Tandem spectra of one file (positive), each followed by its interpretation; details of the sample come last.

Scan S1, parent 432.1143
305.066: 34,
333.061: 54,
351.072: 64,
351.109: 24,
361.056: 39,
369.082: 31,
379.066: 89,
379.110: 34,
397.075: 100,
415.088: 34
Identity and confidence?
Peaks explained: 397.075 C17H17O11+, 379.066 C17H15O10+. Ion formula C17H22NO12+; adduct and structure open. (p = 0.91). Observed at 71 s.

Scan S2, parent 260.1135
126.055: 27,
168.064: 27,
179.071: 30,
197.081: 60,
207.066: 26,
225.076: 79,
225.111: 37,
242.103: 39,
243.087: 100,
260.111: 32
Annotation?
Fragment formulas: 243.087 C11H15O6+, 242.103 C11H16NO5+, 225.076 C11H13O5+, 197.081 C10H13O4+. Ion formula C11H18NO6+; adduct and structure open. (p = 1.00). Observed at 156 s.

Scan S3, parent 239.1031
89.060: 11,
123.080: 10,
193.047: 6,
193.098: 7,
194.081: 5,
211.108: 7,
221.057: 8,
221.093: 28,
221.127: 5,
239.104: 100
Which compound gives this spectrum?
Peaks explained: 221.093 C11H13N2O3+, 193.098 C10H13N2O2+, 123.080 C8H11O+, 89.060 C4H9O2+. C11H15N2O4+; most likely C11H14N2O4 as [M+H]+. No structure assigned. (p = 0.86). Observed at 69 s.

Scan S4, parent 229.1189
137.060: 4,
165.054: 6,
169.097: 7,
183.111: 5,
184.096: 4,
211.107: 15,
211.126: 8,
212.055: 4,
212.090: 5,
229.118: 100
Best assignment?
Assigned ions: 211.107 C10H15N2O3+, 169.097 C8H13N2O2+. Ion formula C10H17N2O4+; adduct and structure open. (p = 0.96). Observed at 67 s.

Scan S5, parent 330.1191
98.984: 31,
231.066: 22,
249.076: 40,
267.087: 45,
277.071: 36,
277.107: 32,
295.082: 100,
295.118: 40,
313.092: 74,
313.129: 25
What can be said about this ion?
Fragments: 313.092 C14H17O8+, 295.082 C14H15O7+. C14H20NO8+; most likely C14H16O8 as [M+NH4]+. No structure assigned. (p = 0.96). Observed at 151 s.

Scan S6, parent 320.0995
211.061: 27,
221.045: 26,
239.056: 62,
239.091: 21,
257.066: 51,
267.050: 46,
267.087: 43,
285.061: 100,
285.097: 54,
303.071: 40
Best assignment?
Peaks explained: 285.061 C12H13O8+, 239.056 C11H11O6+. C12H18NO9+; most likely C12H14O9 as [M+NH4]+. No structure assigned. (p = 0.97). Observed at 72 s.

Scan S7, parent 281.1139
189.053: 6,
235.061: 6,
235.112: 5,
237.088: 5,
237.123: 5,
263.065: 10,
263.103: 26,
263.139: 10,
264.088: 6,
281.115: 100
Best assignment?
Ion formula C13H17N2O5+; adduct and structure open. (p = 1.00). Observed at 70 s.

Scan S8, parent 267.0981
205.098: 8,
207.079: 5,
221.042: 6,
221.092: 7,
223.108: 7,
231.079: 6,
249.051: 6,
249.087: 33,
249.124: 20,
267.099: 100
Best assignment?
Fragments: 249.087 C12H13N2O4+, 223.108 C11H15N2O3+, 221.092 C11H13N2O3+, 205.098 C11H13N2O2+. Ion formula C12H15N2O5+; adduct and structure open. (p = 0.91). Observed at 68 s.

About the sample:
Organism listed for the study: Cyanobacteria
Mass spectrometer: Q Exactive
Preparation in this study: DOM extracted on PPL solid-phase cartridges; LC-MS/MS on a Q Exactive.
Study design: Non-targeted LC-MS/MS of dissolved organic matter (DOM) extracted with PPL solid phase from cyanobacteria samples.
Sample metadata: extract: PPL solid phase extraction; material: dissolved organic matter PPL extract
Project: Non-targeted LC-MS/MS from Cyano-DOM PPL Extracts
Keywords: DOM, Cyanobacteria, Non-Targted MS/MS, Environmental Metabolomics
Repository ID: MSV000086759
